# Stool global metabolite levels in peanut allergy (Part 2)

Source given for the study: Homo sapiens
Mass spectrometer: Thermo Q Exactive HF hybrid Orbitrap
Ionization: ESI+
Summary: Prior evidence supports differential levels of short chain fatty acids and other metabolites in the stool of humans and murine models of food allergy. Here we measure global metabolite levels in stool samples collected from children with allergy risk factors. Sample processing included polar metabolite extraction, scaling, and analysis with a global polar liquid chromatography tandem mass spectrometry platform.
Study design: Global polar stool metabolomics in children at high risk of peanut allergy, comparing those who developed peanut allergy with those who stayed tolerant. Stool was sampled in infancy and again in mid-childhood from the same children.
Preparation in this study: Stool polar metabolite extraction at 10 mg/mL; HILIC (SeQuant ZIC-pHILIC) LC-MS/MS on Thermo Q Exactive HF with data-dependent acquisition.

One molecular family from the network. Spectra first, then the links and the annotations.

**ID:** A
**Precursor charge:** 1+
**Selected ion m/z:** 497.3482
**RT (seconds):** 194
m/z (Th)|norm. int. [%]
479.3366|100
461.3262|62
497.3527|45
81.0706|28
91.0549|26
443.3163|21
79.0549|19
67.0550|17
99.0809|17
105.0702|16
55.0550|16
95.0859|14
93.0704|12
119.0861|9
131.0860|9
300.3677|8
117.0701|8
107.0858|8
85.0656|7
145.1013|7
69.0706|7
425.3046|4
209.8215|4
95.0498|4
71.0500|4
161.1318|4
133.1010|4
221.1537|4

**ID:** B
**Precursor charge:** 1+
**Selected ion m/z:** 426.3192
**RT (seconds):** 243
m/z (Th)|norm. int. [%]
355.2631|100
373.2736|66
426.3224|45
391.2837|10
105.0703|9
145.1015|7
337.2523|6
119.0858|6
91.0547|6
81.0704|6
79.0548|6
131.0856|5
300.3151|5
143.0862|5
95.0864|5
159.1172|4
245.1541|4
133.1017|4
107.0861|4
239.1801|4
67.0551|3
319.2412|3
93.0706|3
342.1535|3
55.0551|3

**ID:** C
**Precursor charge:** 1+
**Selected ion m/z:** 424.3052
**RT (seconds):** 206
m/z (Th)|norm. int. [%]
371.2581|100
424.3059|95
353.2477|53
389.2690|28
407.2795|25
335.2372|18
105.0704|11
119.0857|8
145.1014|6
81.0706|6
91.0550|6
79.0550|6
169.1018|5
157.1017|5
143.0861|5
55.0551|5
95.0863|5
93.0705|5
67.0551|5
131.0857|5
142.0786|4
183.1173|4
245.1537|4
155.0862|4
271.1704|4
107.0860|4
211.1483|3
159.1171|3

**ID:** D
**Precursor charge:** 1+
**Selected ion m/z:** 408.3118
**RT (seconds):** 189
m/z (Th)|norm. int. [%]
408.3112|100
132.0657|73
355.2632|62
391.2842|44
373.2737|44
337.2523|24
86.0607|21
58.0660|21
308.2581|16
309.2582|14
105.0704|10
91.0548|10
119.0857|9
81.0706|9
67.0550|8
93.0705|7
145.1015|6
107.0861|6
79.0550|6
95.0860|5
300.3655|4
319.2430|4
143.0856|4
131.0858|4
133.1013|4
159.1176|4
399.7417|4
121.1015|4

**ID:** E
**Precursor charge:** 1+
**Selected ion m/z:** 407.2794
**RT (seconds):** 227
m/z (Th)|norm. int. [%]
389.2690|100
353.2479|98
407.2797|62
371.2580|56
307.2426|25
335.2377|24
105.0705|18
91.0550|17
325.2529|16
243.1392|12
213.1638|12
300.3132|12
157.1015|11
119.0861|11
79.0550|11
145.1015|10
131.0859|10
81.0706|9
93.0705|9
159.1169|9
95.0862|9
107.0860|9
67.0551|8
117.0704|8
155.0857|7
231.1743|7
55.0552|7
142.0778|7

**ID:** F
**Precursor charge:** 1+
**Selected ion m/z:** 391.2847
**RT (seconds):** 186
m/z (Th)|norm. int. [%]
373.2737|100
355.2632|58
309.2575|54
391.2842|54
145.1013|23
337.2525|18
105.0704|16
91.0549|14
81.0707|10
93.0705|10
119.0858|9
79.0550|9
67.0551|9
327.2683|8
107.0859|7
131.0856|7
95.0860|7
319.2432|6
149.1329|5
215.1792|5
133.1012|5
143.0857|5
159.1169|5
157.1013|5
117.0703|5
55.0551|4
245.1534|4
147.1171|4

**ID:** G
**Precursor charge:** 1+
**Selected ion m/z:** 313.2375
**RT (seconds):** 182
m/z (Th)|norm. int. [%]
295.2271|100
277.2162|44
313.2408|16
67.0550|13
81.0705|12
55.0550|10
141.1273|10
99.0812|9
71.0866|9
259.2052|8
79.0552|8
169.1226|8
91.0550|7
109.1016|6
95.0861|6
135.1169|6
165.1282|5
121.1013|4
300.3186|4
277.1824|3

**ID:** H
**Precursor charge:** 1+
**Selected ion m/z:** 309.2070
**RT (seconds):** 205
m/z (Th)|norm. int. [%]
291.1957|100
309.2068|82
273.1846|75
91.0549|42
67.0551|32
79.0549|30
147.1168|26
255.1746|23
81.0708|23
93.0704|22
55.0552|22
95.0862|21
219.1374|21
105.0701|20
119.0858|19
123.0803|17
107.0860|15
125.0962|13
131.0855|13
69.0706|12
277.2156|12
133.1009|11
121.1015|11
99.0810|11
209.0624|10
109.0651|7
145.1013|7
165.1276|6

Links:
B vs C: delta m/z 2.0140, +H2
C vs E: delta m/z 17.0258, +H3N
C vs D: delta m/z 15.9934, +O
E vs F: delta m/z 15.9947, +O
A vs F: delta m/z 106.0635, +C4H10O3
A vs H: delta m/z 188.1412, +C10H20O3
G vs H: delta m/z 4.0305, +H4

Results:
B: Putatively cholic acid (C24H40O5, [M+NH4]+): CC(CCC(=O)O)C1CCC2C3C(O)CC4CC(O)CCC4(C)C3CC(O)C12C Regioisomers cannot be ruled out by MS2.
C: Tentative: 3-Dehydrocholic acid (C24H38O5, [M+NH4]+), CC12CCC(=O)CC1CC(O)C1C2CC(O)C2(C)C(C(C)CCC(=O)O)CCC12, or a close isomer.
E: [M+H]+ of C24H38O5. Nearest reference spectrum 3-alpha-7-beta-12-keto, CC(CCC(=O)O)C1CCC2C3C(O)CC4CC(O)CCC4(C)C3CC(=O)C12C; the fit is partial, so an isomer is as likely.
D: Ion formula C24H42NO4+; adduct and structure open.
F: Ion formula C24H39O4+; adduct and structure open.
A: Level 4: C28H48O7 | [M+H]+.
H: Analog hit: FA 18:2;O3 | [M+H-2H2O]+ | delta +15.9949 | +O. 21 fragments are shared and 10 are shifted. Ion formula C18H29O4+. The link is tentative.
G: Ion formula C18H33O4+; adduct and structure open. Confidence 0.99.
